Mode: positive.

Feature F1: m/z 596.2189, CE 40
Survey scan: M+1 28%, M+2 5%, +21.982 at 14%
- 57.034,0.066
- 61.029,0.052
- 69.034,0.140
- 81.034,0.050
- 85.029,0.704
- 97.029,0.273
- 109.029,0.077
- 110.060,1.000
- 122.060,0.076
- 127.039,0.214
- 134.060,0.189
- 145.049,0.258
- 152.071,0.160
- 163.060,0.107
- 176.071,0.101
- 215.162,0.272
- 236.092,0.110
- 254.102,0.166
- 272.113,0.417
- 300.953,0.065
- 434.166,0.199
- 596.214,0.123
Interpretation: Ion formula C24H38NO16+; adduct and structure open. Eluted at 281 s.
Peaks: m/z 57.034 C3H5O+; m/z 61.029 C2H5O2+; m/z 69.034 C4H5O+; m/z 81.034 C5H5O+; m/z 85.029 C4H5O2+; m/z 97.029 C5H5O2+; m/z 109.029 C6H5O2+; m/z 110.060 C6H8NO+; m/z 122.060 C7H8NO+; m/z 127.039 C6H7O3+; m/z 134.060 C8H8NO+; m/z 145.049 C6H9O4+; m/z 152.071 C8H10NO2+; m/z 163.060 C6H11O5+; m/z 176.071 C10H10NO2+; m/z 236.092 C12H14NO4+; m/z 254.102 C12H16NO5+; m/z 272.113 C12H18NO6+; m/z 434.166 C18H28NO11+; m/z 596.214 C24H38NO16+ (precursor)

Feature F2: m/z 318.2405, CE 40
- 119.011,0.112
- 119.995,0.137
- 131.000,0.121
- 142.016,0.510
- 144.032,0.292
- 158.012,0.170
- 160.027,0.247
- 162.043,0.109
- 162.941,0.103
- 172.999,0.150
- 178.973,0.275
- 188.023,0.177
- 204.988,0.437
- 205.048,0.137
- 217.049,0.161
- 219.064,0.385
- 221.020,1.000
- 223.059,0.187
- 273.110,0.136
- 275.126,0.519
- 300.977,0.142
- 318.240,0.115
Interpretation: Unknown. Eluted at 232 s.

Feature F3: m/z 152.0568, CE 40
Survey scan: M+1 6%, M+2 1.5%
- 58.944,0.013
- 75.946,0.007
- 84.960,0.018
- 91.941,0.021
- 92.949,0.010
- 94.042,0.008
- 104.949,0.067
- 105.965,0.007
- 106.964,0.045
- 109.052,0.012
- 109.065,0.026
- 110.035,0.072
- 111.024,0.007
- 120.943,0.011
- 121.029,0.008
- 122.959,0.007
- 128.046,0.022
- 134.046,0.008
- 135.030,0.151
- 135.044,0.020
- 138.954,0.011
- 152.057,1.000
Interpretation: Ion formula C5H6N5O+; adduct and structure open. Eluted at 247 s.
Peaks: m/z 109.052 C4H5N4+ loss of HNCO; m/z 110.035 C4H4N3O+ loss of CH2N2; m/z 134.046 C5H4N5+ loss of H2O; m/z 135.030 C5H3N4O+ loss of NH3; m/z 152.057 C5H6N5O+ (precursor)

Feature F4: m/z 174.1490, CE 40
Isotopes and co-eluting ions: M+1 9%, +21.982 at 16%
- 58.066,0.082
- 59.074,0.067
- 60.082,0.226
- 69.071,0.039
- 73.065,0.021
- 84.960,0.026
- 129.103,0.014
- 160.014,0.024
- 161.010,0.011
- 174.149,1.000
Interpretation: Ion formula C9H20NO2+; adduct and structure open. Likely class: Carboxylic acids and derivatives. Eluted at 278 s.
Peaks: m/z 58.066 C3H8N+; m/z 60.082 C3H10N+; m/z 69.071 C5H9+; m/z 73.065 C4H9O+; m/z 174.149 C9H20NO2+ (precursor)

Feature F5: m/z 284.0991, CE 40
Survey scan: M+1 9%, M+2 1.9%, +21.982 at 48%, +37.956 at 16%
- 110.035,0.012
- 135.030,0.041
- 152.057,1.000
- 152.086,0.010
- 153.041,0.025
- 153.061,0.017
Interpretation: Likely formula C10H13N5O5 ([M+H]+, ion C10H14N5O5+). Eluted at 242 s.
Peaks: m/z 135.030 C5H3N4O+; m/z 152.057 C5H6N5O+
Candidates for C10H13N5O5 [M+H]+, with the chance of each: Guanosine, Nc1nc2c(ncn2C2OC(CO)C(O)C2O)c(=O)[nH]1: 38%; other: 62%

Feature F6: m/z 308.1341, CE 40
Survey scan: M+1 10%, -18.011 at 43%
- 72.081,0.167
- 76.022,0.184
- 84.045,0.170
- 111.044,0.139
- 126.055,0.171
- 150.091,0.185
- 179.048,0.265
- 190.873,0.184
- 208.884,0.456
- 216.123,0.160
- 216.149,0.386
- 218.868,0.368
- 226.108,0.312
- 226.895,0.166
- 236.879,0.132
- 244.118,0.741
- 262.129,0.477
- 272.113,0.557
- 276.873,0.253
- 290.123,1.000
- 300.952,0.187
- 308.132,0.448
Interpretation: Likely formula C12H21NO8 ([M+H]+, ion C12H22NO8+). Eluted at 275 s.
Peaks: m/z 72.081 C4H10N+; m/z 84.045 C4H6NO+; m/z 111.044 C6H7O2+; m/z 126.055 C6H8NO2+; m/z 150.091 C9H12NO+; m/z 216.123 C10H18NO4+ loss of C2H4O4; m/z 226.108 C11H16NO4+ loss of CH6O4; m/z 244.118 C11H18NO5+ loss of CH2O2 + H2O; m/z 262.129 C11H20NO6+ loss of CH2O2; m/z 272.113 C12H18NO6+ loss of 2 H2O; m/z 290.123 C12H20NO7+ loss of H2O; m/z 308.132 C12H22NO8+ (precursor)

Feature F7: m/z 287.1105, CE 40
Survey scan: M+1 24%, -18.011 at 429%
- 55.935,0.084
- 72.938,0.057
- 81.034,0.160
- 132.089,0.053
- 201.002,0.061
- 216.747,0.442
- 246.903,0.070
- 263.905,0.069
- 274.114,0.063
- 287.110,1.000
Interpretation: Not annotated. Eluted at 208 s.

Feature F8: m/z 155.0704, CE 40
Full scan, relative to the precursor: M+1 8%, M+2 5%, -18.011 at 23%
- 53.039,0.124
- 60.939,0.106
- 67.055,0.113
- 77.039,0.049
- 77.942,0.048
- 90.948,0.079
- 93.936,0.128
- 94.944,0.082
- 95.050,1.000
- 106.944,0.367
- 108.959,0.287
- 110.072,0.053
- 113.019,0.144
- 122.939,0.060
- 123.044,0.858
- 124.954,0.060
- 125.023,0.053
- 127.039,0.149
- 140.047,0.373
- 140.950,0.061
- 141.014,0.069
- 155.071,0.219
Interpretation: Likely formula C8H10O3 ([M+H]+, ion C8H11O3+). Eluted at 251 s.
Peaks: m/z 53.039 C4H5+; m/z 67.055 C5H7+ loss of C3H4O3; m/z 77.039 C6H5+ loss of C2H6O3; m/z 95.050 C6H7O+ loss of C2H4O2; m/z 123.044 C7H7O2+ loss of CH4O; m/z 125.023 C6H5O3+ loss of C2H6; m/z 127.039 C6H7O3+ loss of C2H4; m/z 140.047 C7H8O3+•; m/z 155.071 C8H11O3+ (precursor)
Candidates for C8H10O3 [M+H]+, with the chance of each: Syringol, COc1cccc(OC)c1O: 12%; other: 88%

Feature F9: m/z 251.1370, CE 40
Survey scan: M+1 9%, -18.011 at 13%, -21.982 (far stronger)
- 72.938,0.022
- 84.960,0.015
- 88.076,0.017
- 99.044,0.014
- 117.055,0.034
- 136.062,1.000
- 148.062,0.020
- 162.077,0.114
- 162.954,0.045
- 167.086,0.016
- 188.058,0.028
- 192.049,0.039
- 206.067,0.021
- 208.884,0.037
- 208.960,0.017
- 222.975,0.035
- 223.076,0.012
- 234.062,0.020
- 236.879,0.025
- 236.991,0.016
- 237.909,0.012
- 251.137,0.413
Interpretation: Ion formula C11H20N2NaO3+; adduct and structure open. This ion alone may not settle the call. Eluted at 219 s.

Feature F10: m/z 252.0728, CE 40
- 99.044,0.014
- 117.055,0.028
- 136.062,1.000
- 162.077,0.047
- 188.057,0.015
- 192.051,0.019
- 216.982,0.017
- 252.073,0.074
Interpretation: Likely formula C9H9N5O4 ([M+H]+, ion C9H10N5O4+). Eluted at 230 s.
Peaks: m/z 162.077 C7H8N5+ loss of C2H2O4; m/z 252.073 C9H10N5O4+ (precursor)
Candidates for C9H9N5O4 [M+H]+, with the chance of each: 2-(6-aminopurin-9-yl)butanedioic acid, Nc1ncnc2c1ncn2C(CC(=O)O)C(=O)O: 43%; 2-(9H-purin-6-ylamino)butanedioic acid, O=C(O)CC(Nc1ncnc2[nH]cnc12)C(=O)O: 33%; other: 24%

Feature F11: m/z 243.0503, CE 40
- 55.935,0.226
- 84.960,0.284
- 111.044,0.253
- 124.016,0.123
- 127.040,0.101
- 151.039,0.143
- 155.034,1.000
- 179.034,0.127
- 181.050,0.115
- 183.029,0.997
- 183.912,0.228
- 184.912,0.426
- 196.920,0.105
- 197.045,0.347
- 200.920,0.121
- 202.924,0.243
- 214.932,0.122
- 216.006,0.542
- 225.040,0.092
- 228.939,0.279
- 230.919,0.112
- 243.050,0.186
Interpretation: Ion formula C10H11O7+; adduct and structure open. Eluted at 274 s.
Peaks: m/z 111.044 C6H7O2+; m/z 124.016 C6H4O3+•; m/z 127.040 C6H7O3+; m/z 151.039 C8H7O3+ loss of C2H4O4; m/z 155.034 C7H7O4+ loss of C3H4O3; m/z 179.034 C9H7O4+ loss of CH2O2 + H2O; m/z 181.050 C9H9O4+ loss of CH2O3; m/z 183.029 C8H7O5+ loss of C2H4O2; m/z 197.045 C9H9O5+ loss of CH2O2; m/z 225.040 C10H9O6+ loss of H2O; m/z 243.050 C10H11O7+ (precursor)

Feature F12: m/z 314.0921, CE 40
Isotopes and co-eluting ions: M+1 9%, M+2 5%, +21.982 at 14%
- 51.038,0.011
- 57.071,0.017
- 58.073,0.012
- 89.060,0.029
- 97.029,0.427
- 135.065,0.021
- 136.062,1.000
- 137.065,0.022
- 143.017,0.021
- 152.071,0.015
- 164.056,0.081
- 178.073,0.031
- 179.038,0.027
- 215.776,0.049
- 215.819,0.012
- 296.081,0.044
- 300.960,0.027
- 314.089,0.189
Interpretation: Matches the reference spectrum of 5'-Deoxy-5'-(methylsulfinyl)adenosine. Formula C11H15N5O4S, ion [M+H]+, structure CS(=O)CC1OC(n2cnc3c(N)ncnc32)C(O)C1O. Eluted at 193 s.
Peaks: m/z 97.029 C5H5O2+; m/z 143.017 C6H7O2S+; m/z 152.071 C8H10NO2+; m/z 178.073 C7H8N5O+; m/z 314.089 C11H16N5O4S+ (precursor)

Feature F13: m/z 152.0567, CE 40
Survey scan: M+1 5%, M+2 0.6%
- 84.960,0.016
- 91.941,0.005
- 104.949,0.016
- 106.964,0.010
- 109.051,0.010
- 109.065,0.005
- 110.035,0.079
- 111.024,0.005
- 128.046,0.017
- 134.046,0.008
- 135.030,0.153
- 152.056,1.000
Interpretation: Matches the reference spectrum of guanine. Formula C5H5N5O, ion [M+H]+, structure Nc1nc(O)c2[nH]cnc2n1. Eluted at 276 s.
Peaks: m/z 109.051 C4H5N4+ loss of HNCO; m/z 110.035 C4H4N3O+ loss of CH2N2; m/z 134.046 C5H4N5+ loss of H2O; m/z 135.030 C5H3N4O+ loss of NH3; m/z 152.056 C5H6N5O+ (precursor)

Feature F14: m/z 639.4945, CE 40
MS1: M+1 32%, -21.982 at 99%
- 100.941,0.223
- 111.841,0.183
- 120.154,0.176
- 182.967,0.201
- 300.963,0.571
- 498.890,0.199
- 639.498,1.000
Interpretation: Unknown. Eluted at 270 s.

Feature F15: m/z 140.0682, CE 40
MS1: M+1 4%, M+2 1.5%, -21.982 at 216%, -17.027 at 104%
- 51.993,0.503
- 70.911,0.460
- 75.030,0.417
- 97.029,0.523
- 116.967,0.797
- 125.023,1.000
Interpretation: Unassigned. Eluted at 268 s.

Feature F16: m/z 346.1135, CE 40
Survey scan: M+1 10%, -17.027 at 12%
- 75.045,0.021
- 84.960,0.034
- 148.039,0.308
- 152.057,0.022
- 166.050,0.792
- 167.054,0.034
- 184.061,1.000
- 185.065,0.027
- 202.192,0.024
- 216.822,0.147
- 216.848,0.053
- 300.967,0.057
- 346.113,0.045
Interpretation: Likely formula C14H19NO9 ([M+H]+, ion C14H20NO9+). Eluted at 273 s.
Peaks: m/z 148.039 C8H6NO2+; m/z 166.050 C8H8NO3+; m/z 184.061 C8H10NO4+; m/z 346.113 C14H20NO9+ (precursor)

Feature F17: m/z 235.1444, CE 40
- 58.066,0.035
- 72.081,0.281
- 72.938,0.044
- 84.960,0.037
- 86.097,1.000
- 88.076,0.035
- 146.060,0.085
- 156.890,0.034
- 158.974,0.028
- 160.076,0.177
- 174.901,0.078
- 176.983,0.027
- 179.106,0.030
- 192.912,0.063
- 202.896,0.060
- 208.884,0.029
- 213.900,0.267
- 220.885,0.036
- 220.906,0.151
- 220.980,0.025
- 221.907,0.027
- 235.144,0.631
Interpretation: Ion formula C13H19N2O2+; adduct and structure open. This ion alone may not settle the call. Eluted at 269 s.
Peaks: m/z 72.081 C4H10N+; m/z 86.097 C5H12N+; m/z 146.060 C9H8NO+ loss of C4H11NO; m/z 160.076 C10H10NO+ loss of C3H9NO; m/z 235.144 C13H19N2O2+ (precursor)

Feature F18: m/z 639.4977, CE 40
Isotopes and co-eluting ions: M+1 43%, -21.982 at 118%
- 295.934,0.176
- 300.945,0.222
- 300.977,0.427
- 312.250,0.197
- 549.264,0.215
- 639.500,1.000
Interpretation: Unassigned. Eluted at 232 s.

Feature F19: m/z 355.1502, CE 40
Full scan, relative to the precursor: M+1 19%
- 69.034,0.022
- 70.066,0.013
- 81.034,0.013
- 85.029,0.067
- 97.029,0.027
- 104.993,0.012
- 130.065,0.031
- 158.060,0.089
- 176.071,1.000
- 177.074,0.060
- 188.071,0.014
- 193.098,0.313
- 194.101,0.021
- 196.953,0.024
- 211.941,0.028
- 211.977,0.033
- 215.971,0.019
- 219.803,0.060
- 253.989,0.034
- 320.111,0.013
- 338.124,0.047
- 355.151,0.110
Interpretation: Likely formula C16H22N2O7 ([M+H]+, ion C16H23N2O7+). Eluted at 281 s.
Peaks: m/z 85.029 C4H5O2+; m/z 158.060 C10H8NO+; m/z 176.071 C10H10NO2+; m/z 193.098 C10H13N2O2+; m/z 338.124 C16H20NO7+ loss of NH3; m/z 355.151 C16H23N2O7+ (precursor)

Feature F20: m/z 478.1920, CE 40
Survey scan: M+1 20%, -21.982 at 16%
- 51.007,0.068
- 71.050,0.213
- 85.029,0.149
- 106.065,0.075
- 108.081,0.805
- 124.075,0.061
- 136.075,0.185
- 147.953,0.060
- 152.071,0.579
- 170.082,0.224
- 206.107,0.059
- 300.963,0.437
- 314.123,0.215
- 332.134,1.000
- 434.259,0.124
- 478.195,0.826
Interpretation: Ion formula C20H32NO12+; adduct and structure open. Eluted at 281 s.
Peaks: m/z 51.007 H3O3+; m/z 71.050 C4H7O+; m/z 85.029 C4H5O2+; m/z 106.065 C7H8N+; m/z 108.081 C7H10N+; m/z 124.075 C7H10NO+; m/z 136.075 C8H10NO+; m/z 152.071 C8H10NO2+; m/z 170.082 C8H12NO3+; m/z 314.123 C14H20NO7+; m/z 332.134 C14H22NO8+; m/z 478.195 C20H32NO12+ (precursor)

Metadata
Organism: Triticum aestivum
MS platform: Thermo Q Exactive HF-X Orbitrap
Run details: method: positive polarity, C18; material: grain; strain: Zhoumai 22; extract: 80% methanol; chromatography: Reversed phase; Thermo Hypersil GOLD C18 (100 x 2.1mm, 1.9um); cultivar: ZM22
Title: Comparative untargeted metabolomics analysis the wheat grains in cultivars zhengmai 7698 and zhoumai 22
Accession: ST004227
